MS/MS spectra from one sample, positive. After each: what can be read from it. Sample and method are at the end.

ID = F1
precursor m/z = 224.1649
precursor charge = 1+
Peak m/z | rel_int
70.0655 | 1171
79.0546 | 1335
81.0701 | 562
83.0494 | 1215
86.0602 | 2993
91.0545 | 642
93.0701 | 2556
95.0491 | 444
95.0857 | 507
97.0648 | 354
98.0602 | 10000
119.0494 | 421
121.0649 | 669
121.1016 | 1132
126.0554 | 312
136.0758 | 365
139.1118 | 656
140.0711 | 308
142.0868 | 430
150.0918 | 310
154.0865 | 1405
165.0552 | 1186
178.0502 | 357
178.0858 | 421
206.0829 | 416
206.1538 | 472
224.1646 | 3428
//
Composition C13H22NO2+; not identified further. RT = 8.4 min.
Fragment ions: 224.1646: precursor | 206.1538: C13H20NO+ (loss of H2O) | 154.0865: C8H12NO2+ (loss of C5H10) | 142.0868: C7H12NO2+ (loss of C6H10) | 139.1118: C9H15O+ (loss of C4H7NO) | 121.1016: C9H13+ (loss of C4H9NO2) | 121.0649: C8H9O+ (loss of C5H13NO) | 119.0494: C8H7O+ (loss of C5H15NO) | 98.0602: C5H8NO+ (loss of C8H14O) | 95.0857: C7H11+ (loss of C6H11NO2) | 95.0491: C6H7O+ (loss of C7H15NO) | 93.0701: C7H9+ (loss of C6H13NO2) | 91.0545: C7H7+ (loss of C6H15NO2) | 86.0602: C4H8NO+ (loss of C9H14O) | 83.0494: C5H7O+ (loss of C8H15NO) | 81.0701: C6H9+ (loss of C7H13NO2) | 79.0546: C6H7+ (loss of C7H15NO2) | 70.0655: C4H8N+ (loss of C9H14O2)

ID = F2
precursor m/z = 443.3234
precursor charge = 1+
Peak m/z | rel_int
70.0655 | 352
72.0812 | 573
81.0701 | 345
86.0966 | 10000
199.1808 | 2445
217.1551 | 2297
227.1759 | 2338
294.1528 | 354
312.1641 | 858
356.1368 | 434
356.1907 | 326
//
Likely formula C22H42N4O5 ([M+H]+, ion C22H43N4O5+). Likely class: Polypeptides. RT = 8.5 min.
Fragment ions: 227.1759: C12H23N2O2+ | 217.1551: C10H21N2O3+ | 199.1808: C11H23N2O+ | 86.0966: C5H12N+ | 72.0812: C4H10N+

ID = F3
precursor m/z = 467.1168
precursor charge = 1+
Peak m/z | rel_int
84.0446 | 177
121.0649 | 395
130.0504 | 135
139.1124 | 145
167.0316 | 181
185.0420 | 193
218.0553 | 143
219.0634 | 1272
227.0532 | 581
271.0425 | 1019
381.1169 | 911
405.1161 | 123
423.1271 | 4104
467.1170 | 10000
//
Likely formula C19H24O12 ([M+Na]+, ion C19H24NaO12+). Likely class: Organooxygen compounds. RT = 8.9 min.
Fragment ions: 467.1170: precursor | 423.1271: C18H24NaO10+ (loss of CO2) | 381.1169: C16H22NaO9+ (loss of C3H2O3) | 271.0425: C9H12NaO8+ (loss of C10H12O4) | 227.0532: C8H12NaO6+ | 219.0634: C10H12NaO4+ | 185.0420: C6H10NaO5+ | 167.0316: C6H8NaO4+ | 121.0649: C8H9O+

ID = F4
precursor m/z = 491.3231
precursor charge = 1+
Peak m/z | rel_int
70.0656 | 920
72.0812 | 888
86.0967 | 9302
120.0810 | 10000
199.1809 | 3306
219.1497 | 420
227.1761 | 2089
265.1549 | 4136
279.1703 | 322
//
Likely formula C26H42N4O5 ([M+H]+, ion C26H43N4O5+). Likely class: Polypeptides. RT = 8.6 min.
Possible structures for C26H42N4O5 [M+H]+ (probability): CC(C)CC(N)C(=O)NC(CC(C)C)C(=O)NC(C(=O)NC(Cc1ccccc1)C(=O)O)C(C)C (13%) | CCC(C)C(NC(=O)C(N)CC(C)C)C(=O)NC(C(=O)NC(Cc1ccccc1)C(=O)O)C(C)C (in silico) (3%) | something else (84%)
Fragment ions: 265.1549: C14H21N2O3+ | 227.1761: C12H23N2O2+ | 219.1497: C13H19N2O+ | 199.1809: C11H23N2O+ | 120.0810: C8H10N+ | 86.0967: C5H12N+ | 72.0812: C4H10N+ | 70.0656: C4H8N+

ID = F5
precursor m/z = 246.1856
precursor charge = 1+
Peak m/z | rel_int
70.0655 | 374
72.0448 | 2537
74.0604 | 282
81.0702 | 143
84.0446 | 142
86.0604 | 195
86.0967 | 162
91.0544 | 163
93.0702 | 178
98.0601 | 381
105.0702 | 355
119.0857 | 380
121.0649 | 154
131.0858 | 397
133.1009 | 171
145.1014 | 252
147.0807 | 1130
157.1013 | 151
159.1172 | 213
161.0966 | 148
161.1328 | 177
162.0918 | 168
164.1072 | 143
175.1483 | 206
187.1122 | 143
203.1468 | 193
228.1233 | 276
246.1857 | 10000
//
Composition C16H24NO+; not identified further. RT = 8.7 min.
Fragment ions: 246.1857: precursor | 187.1122: C13H15O+ (loss of C3H9N) | 175.1483: C13H19+ (loss of C3H5NO) | 164.1072: C10H14NO+ (loss of C6H10) | 162.0918: C10H12NO+ (loss of C6H12) | 161.1328: C12H17+ (loss of C4H7NO) | 161.0966: C11H13O+ (loss of C5H11N) | 159.1172: C12H15+ (loss of C4H9NO) | 157.1013: C12H13+ (loss of C4H11NO) | 147.0807: C10H11O+ (loss of C6H13N) | 145.1014: C11H13+ (loss of C5H11NO) | 133.1009: C10H13+ (loss of C6H11NO) | 131.0858: C10H11+ (loss of C6H13NO) | 121.0649: C8H9O+ (loss of C8H15N) | 119.0857: C9H11+ (loss of C7H13NO) | 105.0702: C8H9+ (loss of C8H15NO) | 98.0601: C5H8NO+ (loss of C11H16) | 93.0702: C7H9+ (loss of C9H15NO) | 91.0544: C7H7+ (loss of C9H17NO) | 86.0967: C5H12N+ (loss of C11H12O) | 86.0604: C4H8NO+ (loss of C12H16) | 84.0446: C4H6NO+ (loss of C12H18) | 81.0702: C6H9+ (loss of C10H15NO) | 74.0604: C3H8NO+ (loss of C13H16) | 72.0448: C3H6NO+ (loss of C13H18) | 70.0655: C4H8N+ (loss of C12H16O)

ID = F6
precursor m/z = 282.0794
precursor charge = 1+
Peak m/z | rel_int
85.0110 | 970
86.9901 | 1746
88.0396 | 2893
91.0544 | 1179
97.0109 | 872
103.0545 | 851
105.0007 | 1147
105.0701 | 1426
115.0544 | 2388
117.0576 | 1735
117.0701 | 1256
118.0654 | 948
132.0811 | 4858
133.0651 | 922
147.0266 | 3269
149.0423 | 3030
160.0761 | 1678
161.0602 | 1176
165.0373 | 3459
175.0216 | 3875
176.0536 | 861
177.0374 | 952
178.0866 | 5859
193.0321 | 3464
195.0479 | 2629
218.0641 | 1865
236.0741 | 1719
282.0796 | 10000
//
Tentative composition C13H16NO4S+. RT = 8.5 min.
Fragment ions: 282.0796: precursor | 236.0741: C12H14NO2S+ (loss of CH2O2) | 218.0641: C12H12NOS+ (loss of CH2O2 + H2O) | 195.0479: C10H11O2S+ (loss of C3H5NO2) | 193.0321: C10H9O2S+ (loss of C3H7NO2) | 178.0866: C10H12NO2+ (loss of C3H4O2S) | 177.0374: C10H9OS+ (loss of C3H7NO3) | 176.0536: C10H10NS+ (loss of C3H6O4) | 175.0216: C10H7OS+ (loss of C3H9NO3) | 165.0373: C9H9OS+ (loss of C4H7NO3) | 161.0602: C10H9O2+ (loss of C3H7NO2S) | 160.0761: C10H10NO+ (loss of C3H6O3S) | 149.0423: C9H9S+ (loss of C4H7NO4) | 147.0266: C9H7S+ (loss of C4H9NO4) | 133.0651: C9H9O+ (loss of C4H7NO3S) | 132.0811: C9H10N+ (loss of C4H6O4S) | 118.0654: C8H8N+ (loss of C5H8O4S) | 117.0701: C9H9+ (loss of C4H7NO4S) | 117.0576: C8H7N+• | 115.0544: C9H7+ (loss of C4H9NO4S) | 105.0701: C8H9+ (loss of C5H7NO4S) | 105.0007: C3H5O2S+ (loss of C10H11NO2) | 103.0545: C8H7+ (loss of C5H9NO4S) | 97.0109: C5H5S+ (loss of C8H11NO4) | 91.0544: C7H7+ (loss of C6H9NO4S) | 88.0396: C3H6NO2+ (loss of C10H10O2S) | 86.9901: C3H3OS+ (loss of C10H13NO3) | 85.0110: C4H5S+ (loss of C9H11NO4)

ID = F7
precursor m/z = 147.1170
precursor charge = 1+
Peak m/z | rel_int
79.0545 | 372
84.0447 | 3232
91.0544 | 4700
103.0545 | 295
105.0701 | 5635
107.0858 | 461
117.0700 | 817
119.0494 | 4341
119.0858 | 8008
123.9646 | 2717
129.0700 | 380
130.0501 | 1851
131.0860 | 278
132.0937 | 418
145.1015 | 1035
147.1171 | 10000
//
Composition C11H15+; not identified further. RT = 8.8 min.
Fragment ions: 147.1171: precursor | 119.0858: C9H11+ (loss of C2H4) | 117.0700: C9H9+ (loss of C2H6) | 107.0858: C8H11+ (loss of C3H4) | 105.0701: C8H9+ (loss of C3H6) | 91.0544: C7H7+ (loss of C4H8) | 79.0545: C6H7+ (loss of C5H8)

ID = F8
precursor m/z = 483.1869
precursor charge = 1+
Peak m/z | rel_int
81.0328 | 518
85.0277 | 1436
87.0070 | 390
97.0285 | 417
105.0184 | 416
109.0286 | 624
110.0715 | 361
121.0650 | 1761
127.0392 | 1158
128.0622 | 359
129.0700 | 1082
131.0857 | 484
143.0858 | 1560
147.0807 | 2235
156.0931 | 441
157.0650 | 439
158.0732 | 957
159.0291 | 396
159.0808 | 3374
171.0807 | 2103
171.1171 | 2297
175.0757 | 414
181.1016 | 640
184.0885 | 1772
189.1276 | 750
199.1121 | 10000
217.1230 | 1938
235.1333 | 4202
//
Likely formula C23H30O11 ([M+H]+, ion C23H31O11+). RT = 8.8 min.
Fragment ions: 235.1333: C14H19O3+ | 217.1230: C14H17O2+ | 199.1121: C14H15O+ | 189.1276: C13H17O+ | 184.0885: C13H12O+• | 181.1016: C14H13+ | 175.0757: C11H11O2+ | 171.1171: C13H15+ | 171.0807: C12H11O+ | 159.0808: C11H11O+ | 157.0650: C11H9O+ | 147.0807: C10H11O+ | 143.0858: C11H11+ | 131.0857: C10H11+ | 129.0700: C10H9+ | 127.0392: C6H7O3+ | 121.0650: C8H9O+ | 109.0286: C6H5O2+ | 105.0184: C3H5O4+ | 97.0285: C5H5O2+ | 85.0277: C4H5O2+ | 81.0328: C5H5O+

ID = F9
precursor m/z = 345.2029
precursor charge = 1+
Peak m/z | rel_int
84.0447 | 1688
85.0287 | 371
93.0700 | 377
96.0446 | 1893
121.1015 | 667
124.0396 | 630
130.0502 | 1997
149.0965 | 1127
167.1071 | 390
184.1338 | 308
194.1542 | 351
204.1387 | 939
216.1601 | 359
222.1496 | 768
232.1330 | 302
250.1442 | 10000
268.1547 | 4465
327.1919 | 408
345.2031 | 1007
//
Likely formula C16H28N2O6 ([M+H]+, ion C16H29N2O6+). Likely class: Carboxylic acids and derivatives. RT = 8.6 min.
Fragment ions: 345.2031: precursor | 327.1919: C16H27N2O5+ (loss of H2O) | 268.1547: C14H22NO4+ (loss of C2H7NO2) | 250.1442: C14H20NO3+ (loss of C2H9NO3) | 222.1496: C13H20NO2+ (loss of C3H9NO4) | 204.1387: C13H18NO+ (loss of C3H11NO5) | 149.0965: C10H13O+ (loss of C6H16N2O5) | 130.0502: C5H8NO3+ | 124.0396: C6H6NO2+ | 121.1015: C9H13+ | 96.0446: C5H6NO+ | 84.0447: C4H6NO+

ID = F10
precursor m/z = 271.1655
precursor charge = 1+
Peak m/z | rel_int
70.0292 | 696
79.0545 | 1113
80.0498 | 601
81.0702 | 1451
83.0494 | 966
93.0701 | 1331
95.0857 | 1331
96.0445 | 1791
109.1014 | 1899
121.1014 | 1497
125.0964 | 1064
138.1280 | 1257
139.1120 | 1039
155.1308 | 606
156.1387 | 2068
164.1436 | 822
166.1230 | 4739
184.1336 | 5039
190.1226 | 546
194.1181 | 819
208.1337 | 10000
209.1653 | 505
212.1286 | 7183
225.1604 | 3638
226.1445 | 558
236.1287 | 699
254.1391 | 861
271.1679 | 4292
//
Likely formula C13H22N2O4 ([M+H]+, ion C13H23N2O4+). Likely class: Carboxylic acids and derivatives. RT = 8.8 min.
Possible structures for C13H22N2O4 [M+H]+ (probability): CCCCCC=CC(=O)CNC(CC(N)=O)C(=O)O (in silico) (14%) | something else (86%)
Fragment ions: 271.1679: precursor | 254.1391: C13H20NO4+ (loss of NH3) | 236.1287: C13H18NO3+ (loss of H2O + NH3) | 226.1445: C12H20NO3+ (loss of CH3NO) | 225.1604: C12H21N2O2+ (loss of CH2O2) | 212.1286: C11H18NO3+ (loss of C2H5NO) | 209.1653: C12H21N2O+ (loss of CH2O3) | 208.1337: C12H18NO2+ (loss of CH5NO2) | 194.1181: C11H16NO2+ (loss of C2H7NO2) | 190.1226: C12H16NO+ (loss of CH7NO3) | 184.1336: C10H18NO2+ (loss of C3H5NO2) | 166.1230: C10H16NO+ (loss of C3H7NO3) | 164.1436: C11H18N+ (loss of C2H5NO4) | 156.1387: C9H18NO+ (loss of C4H5NO3) | 139.1120: C9H15O+ (loss of C4H8N2O3) | 138.1280: C9H16N+ (loss of C4H7NO4) | 125.0964: C8H13O+ (loss of C5H10N2O3) | 121.1014: C9H13+ (loss of C4H10N2O4) | 109.1014: C8H13+ (loss of C5H10N2O4) | 96.0445: C5H6NO+ (loss of C8H17NO3) | 95.0857: C7H11+ (loss of C6H12N2O4) | 93.0701: C7H9+ (loss of C6H14N2O4) | 83.0494: C5H7O+ (loss of C8H16N2O3) | 81.0702: C6H9+ (loss of C7H14N2O4) | 80.0498: C5H6N+ (loss of C8H17NO4) | 79.0545: C6H7+ (loss of C7H16N2O4) | 70.0292: C3H4NO+

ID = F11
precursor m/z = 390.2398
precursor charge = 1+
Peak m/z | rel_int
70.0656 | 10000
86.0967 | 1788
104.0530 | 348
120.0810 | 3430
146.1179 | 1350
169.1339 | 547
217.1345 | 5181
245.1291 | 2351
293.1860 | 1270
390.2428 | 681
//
Likely formula C21H31N3O4 ([M+H]+, ion C21H32N3O4+). Likely class: Carboxylic acids and derivatives. RT = 8.6 min.
Possible structures for C21H31N3O4 [M+H]+ (probability): COC(=O)C(CC(C)C)NC(=O)C(Cc1ccccc1)NC(=O)C1CCCN1 (in silico) (11%) | CCC(C)C(NC(=O)C(Cc1ccccc1)NC(=O)C1CCCN1)C(=O)OC (in silico) (6%) | something else (83%)
Fragment ions: 390.2428: precursor | 293.1860: C16H25N2O3+ (loss of C5H7NO) | 245.1291: C14H17N2O2+ (loss of C7H15NO2) | 217.1345: C13H17N2O+ (loss of C8H15NO3) | 169.1339: C9H17N2O+ | 146.1179: C7H16NO2+ | 120.0810: C8H10N+ | 86.0967: C5H12N+ | 70.0656: C4H8N+

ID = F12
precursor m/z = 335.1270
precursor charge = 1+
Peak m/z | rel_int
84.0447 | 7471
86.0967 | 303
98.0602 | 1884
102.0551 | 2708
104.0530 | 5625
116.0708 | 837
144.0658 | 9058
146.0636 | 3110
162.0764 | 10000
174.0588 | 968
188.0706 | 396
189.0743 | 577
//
Likely formula C13H22N2O6S ([M+H]+, ion C13H23N2O6S+). Likely class: Carboxylic acids and derivatives. RT = 8.4 min.
Possible structures for C13H22N2O6S [M+H]+ (probability): COC(=O)C(CCC(=O)O)NC(=O)C(CCSC)NC(C)=O (in silico) (20%) | something else (80%)
Fragment ions: 189.0743: C12H13S+ (loss of CH10N2O6) | 174.0588: C7H12NO2S+ (loss of C6H11NO4) | 162.0764: C6H12NO4+ (loss of C7H11NO2S) | 146.0636: C6H12NOS+ (loss of C7H11NO5) | 144.0658: C6H10NO3+ (loss of C7H13NO3S) | 116.0708: C5H10NO2+ | 104.0530: C4H10NS+ | 102.0551: C4H8NO2+ | 98.0602: C5H8NO+ | 84.0447: C4H6NO+

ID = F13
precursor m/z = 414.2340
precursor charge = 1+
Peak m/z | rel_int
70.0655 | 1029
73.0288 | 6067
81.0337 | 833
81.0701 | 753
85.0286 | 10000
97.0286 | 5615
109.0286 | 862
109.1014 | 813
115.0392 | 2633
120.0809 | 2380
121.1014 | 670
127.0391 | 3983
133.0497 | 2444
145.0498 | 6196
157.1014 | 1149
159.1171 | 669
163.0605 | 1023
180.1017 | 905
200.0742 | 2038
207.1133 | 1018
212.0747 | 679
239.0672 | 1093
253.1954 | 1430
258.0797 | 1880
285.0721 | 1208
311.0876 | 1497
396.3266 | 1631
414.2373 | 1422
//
Composition C17H36NO10+; not identified further. Likely class: Fatty Acyls. RT = 8.5 min.
Fragment ions: 414.2373: precursor | 180.1017: C10H14NO2+ | 163.0605: C6H11O5+ | 159.1171: C12H15+ | 157.1014: C12H13+ | 145.0498: C6H9O4+ | 133.0497: C5H9O4+ | 127.0391: C6H7O3+ | 121.1014: C9H13+ | 115.0392: C5H7O3+ | 109.1014: C8H13+ | 109.0286: C6H5O2+ | 97.0286: C5H5O2+ | 85.0286: C4H5O2+ | 81.0701: C6H9+ | 81.0337: C5H5O+ | 73.0288: C3H5O2+

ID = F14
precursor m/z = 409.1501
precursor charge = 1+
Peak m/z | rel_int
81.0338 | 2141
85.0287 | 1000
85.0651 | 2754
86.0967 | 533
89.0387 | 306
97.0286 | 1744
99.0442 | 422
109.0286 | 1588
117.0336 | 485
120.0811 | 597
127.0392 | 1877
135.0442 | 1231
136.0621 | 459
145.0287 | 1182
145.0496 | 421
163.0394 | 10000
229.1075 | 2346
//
Composition C20H25O9+; not identified further. RT = 8.6 min.
Fragment ions: 229.1075: C11H17O5+ (loss of C9H8O4) | 163.0394: C9H7O3+ | 145.0496: C6H9O4+ | 145.0287: C9H5O2+ | 135.0442: C8H7O2+ | 127.0392: C6H7O3+ | 117.0336: C8H5O+ | 109.0286: C6H5O2+ | 99.0442: C5H7O2+ | 97.0286: C5H5O2+ | 85.0651: C5H9O+ | 85.0287: C4H5O2+ | 81.0338: C5H5O+

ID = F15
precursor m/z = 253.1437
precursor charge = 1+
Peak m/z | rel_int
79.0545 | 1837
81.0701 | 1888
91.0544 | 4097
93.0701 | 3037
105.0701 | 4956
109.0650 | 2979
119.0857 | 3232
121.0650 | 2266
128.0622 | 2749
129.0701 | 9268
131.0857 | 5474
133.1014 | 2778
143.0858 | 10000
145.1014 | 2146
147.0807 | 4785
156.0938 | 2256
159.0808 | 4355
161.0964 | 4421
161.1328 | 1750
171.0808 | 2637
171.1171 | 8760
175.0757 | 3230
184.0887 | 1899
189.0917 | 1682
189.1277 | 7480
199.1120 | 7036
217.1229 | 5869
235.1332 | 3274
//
Composition C14H21O4+; not identified further. RT = 8.9 min.
Fragment ions: 235.1332: C14H19O3+ (loss of H2O) | 217.1229: C14H17O2+ (loss of 2 H2O) | 199.1120: C14H15O+ (loss of 3 H2O) | 189.1277: C13H17O+ (loss of CH2O2 + H2O) | 189.0917: C12H13O2+ (loss of C2H8O2) | 184.0887: C13H12O+• | 175.0757: C11H11O2+ (loss of C3H10O2) | 171.1171: C13H15+ (loss of CH6O4) | 171.0808: C12H11O+ (loss of C2H10O3) | 161.1328: C12H17+ (loss of C2H4O4) | 161.0964: C11H13O+ (loss of C3H8O3) | 159.0808: C11H11O+ (loss of C3H10O3) | 156.0938: C12H12+• | 147.0807: C10H11O+ (loss of C4H10O3) | 145.1014: C11H13+ (loss of C3H8O4) | 143.0858: C11H11+ (loss of C3H10O4) | 133.1014: C10H13+ (loss of C4H8O4) | 131.0857: C10H11+ (loss of C4H10O4) | 129.0701: C10H9+ (loss of C4H12O4) | 128.0622: C10H8+• | 121.0650: C8H9O+ (loss of C6H12O3) | 119.0857: C9H11+ (loss of C5H10O4) | 109.0650: C7H9O+ (loss of C7H12O3) | 105.0701: C8H9+ (loss of C6H12O4) | 93.0701: C7H9+ (loss of C7H12O4) | 91.0544: C7H7+ (loss of C7H14O4) | 81.0701: C6H9+ (loss of C8H12O4) | 79.0545: C6H7+ (loss of C8H14O4)

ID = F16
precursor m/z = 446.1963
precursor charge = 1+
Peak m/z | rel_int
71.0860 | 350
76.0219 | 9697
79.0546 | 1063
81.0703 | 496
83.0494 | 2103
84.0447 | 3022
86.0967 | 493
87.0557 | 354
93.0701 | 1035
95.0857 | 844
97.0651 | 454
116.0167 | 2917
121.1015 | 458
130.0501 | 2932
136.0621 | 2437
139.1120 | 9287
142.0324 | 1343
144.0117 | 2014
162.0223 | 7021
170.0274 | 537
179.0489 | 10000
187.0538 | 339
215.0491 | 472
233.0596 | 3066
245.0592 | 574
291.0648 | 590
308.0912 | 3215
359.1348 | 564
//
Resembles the [M+H]+ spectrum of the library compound (CC(C)=CCCC(C)=CCNC(CCC(=O)NC(CS)C(=O)NCC(=O)O)C(=O)O, m/z 444.2163); the precursor differs by +O -CH2. 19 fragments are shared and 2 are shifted. Formula C19H31N3O7S, [M+H]+. The formula is firmer than the structure. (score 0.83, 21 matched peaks). RT = 8.7 min.
Fragment ions: 308.0912: C10H18N3O6S+ (loss of C9H14O) | 291.0648: C10H15N2O6S+ (loss of C9H17NO) | 170.0274: C7H8NO2S+ | 162.0223: C5H8NO3S+ | 144.0117: C5H6NO2S+ | 142.0324: C6H8NOS+ | 139.1120: C9H15O+ | 130.0501: C5H8NO3+ | 116.0167: C4H6NOS+ | 97.0651: C6H9O+ | 95.0857: C7H11+ | 84.0447: C4H6NO+ | 83.0494: C5H7O+ | 81.0703: C6H9+ | 79.0546: C6H7+ | 76.0219: C2H6NS+

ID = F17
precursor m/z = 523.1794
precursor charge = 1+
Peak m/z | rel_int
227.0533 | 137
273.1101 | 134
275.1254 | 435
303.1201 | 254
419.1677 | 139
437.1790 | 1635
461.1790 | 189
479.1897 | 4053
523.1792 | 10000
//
Likely formula C23H32O12 ([M+Na]+, ion C23H32NaO12+). RT = 8.8 min.
Fragment ions: 523.1792: precursor | 479.1897: C22H32NaO10+ (loss of CO2) | 461.1790: C22H30NaO9+ (loss of CH2O3) | 437.1790: C20H30NaO9+ (loss of C3H2O3) | 303.1201: C15H20NaO5+ | 275.1254: C14H20NaO4+

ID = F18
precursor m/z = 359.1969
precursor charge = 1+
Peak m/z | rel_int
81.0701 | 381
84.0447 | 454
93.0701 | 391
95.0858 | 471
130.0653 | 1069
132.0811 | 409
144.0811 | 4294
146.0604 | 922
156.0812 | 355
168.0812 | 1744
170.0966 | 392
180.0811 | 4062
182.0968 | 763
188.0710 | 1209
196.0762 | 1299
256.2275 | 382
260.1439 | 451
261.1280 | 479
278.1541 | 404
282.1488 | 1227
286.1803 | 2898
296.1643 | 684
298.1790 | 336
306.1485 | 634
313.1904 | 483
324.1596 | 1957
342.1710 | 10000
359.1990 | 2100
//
Likely formula C20H26N2O4 ([M+H]+, ion C20H27N2O4+). RT = 8.9 min.
Possible structures for C20H26N2O4 [M+H]+ (probability): O=C(O)CCCCCCCC1NC(C(=O)O)Cc2c1[nH]c1ccccc21 (in silico) (15%) | something else (85%)
Fragment ions: 359.1990: precursor | 342.1710: C20H24NO4+ (loss of NH3) | 324.1596: C20H22NO3+ (loss of H2O + NH3) | 313.1904: C19H25N2O2+ (loss of CH2O2) | 306.1485: C20H20NO2+ (loss of 2 H2O + NH3) | 296.1643: C19H22NO2+ (loss of CH5NO2) | 286.1803: C18H24NO2+ (loss of C2H3NO2) | 282.1488: C18H20NO2+ (loss of C2H7NO2) | 278.1541: C19H20NO+ (loss of CH7NO3) | 261.1280: C19H17O+ (loss of CH10N2O3) | 260.1439: C19H18N+ (loss of CH9NO4) | 196.0762: C13H10NO+ (loss of C7H17NO3) | 188.0710: C11H10NO2+ (loss of C9H17NO2) | 182.0968: C13H12N+ (loss of C7H15NO4) | 180.0811: C13H10N+ (loss of C7H17NO4) | 168.0812: C12H10N+ (loss of C8H17NO4) | 146.0604: C9H8NO+ | 144.0811: C10H10N+ | 132.0811: C9H10N+ | 130.0653: C9H8N+ | 95.0858: C7H11+ | 84.0447: C4H6NO+

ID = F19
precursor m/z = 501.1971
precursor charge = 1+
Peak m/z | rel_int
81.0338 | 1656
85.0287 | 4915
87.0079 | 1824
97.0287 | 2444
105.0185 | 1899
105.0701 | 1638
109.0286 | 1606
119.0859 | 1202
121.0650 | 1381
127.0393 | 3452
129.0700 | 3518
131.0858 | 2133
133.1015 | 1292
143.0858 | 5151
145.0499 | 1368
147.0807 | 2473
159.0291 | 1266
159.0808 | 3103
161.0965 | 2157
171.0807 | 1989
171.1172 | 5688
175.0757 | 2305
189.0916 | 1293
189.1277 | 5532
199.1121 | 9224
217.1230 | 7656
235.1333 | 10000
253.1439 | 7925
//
Composition C23H33O12+; not identified further. RT = 8.9 min.
Fragment ions: 253.1439: C14H21O4+ | 235.1333: C14H19O3+ | 217.1230: C14H17O2+ | 199.1121: C14H15O+ | 189.1277: C13H17O+ | 189.0916: C12H13O2+ | 175.0757: C11H11O2+ | 171.1172: C13H15+ | 171.0807: C12H11O+ | 161.0965: C11H13O+ | 159.0808: C11H11O+ | 159.0291: C6H7O5+ | 147.0807: C10H11O+ | 145.0499: C6H9O4+ | 143.0858: C11H11+ | 133.1015: C10H13+ | 131.0858: C10H11+ | 129.0700: C10H9+ | 127.0393: C6H7O3+ | 121.0650: C8H9O+ | 119.0859: C9H11+ | 109.0286: C6H5O2+ | 105.0701: C8H9+ | 105.0185: C3H5O4+ | 97.0287: C5H5O2+ | 87.0079: C3H3O3+ | 85.0287: C4H5O2+ | 81.0338: C5H5O+

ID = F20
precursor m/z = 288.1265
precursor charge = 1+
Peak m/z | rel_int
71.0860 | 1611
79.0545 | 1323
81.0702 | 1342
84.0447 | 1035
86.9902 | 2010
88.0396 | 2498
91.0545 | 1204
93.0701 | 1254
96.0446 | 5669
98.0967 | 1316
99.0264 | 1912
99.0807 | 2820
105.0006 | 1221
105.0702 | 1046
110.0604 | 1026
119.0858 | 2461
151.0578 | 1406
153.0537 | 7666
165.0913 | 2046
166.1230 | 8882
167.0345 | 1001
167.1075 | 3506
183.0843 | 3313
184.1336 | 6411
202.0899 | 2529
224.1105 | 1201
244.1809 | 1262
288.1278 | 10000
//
Composition C13H22NO4S+; not identified further. Likely class: Carboxylic acids and derivatives. RT = 8.7 min.
Fragment ions: 288.1278: precursor | 224.1105: C12H18NOS+ (loss of CH2O2 + H2O) | 202.0899: C9H16NO2S+ (loss of C4H6O2) | 184.1336: C10H18NO2+ (loss of C3H4O2S) | 183.0843: C10H15OS+ (loss of C3H7NO3) | 167.1075: C10H15O2+ (loss of C3H7NO2S) | 167.0345: C8H7O4+ (loss of C5H15NS) | 166.1230: C10H16NO+ (loss of C3H6O3S) | 165.0913: C10H13O2+ (loss of C3H9NO2S) | 151.0578: C9H11S+ (loss of C4H11NO4) | 119.0858: C9H11+ (loss of C4H11NO4S) | 110.0604: C6H8NO+ (loss of C7H14O3S) | 105.0702: C8H9+ (loss of C5H13NO4S) | 105.0006: C3H5O2S+ (loss of C10H17NO2) | 99.0807: C6H11O+ (loss of C7H11NO3S) | 99.0264: C5H7S+ (loss of C8H15NO4) | 98.0967: C6H12N+ (loss of C7H10O4S) | 96.0446: C5H6NO+ (loss of C8H16O3S) | 93.0701: C7H9+ (loss of C6H13NO4S) | 91.0545: C7H7+ (loss of C6H15NO4S) | 88.0396: C3H6NO2+ | 86.9902: C3H3OS+ | 84.0447: C4H6NO+ | 81.0702: C6H9+ | 79.0545: C6H7+ | 71.0860: C5H11+

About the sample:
Species: Solanum lycopersicum
Mass spectrometer: Q Exactive
Method: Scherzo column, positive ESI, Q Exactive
Material: Mesocarp
Extract: methanol-water (1:1)
Title: Tomato Endophyte Positive Mode
Keywords: Tomato, Endophyte
MassIVE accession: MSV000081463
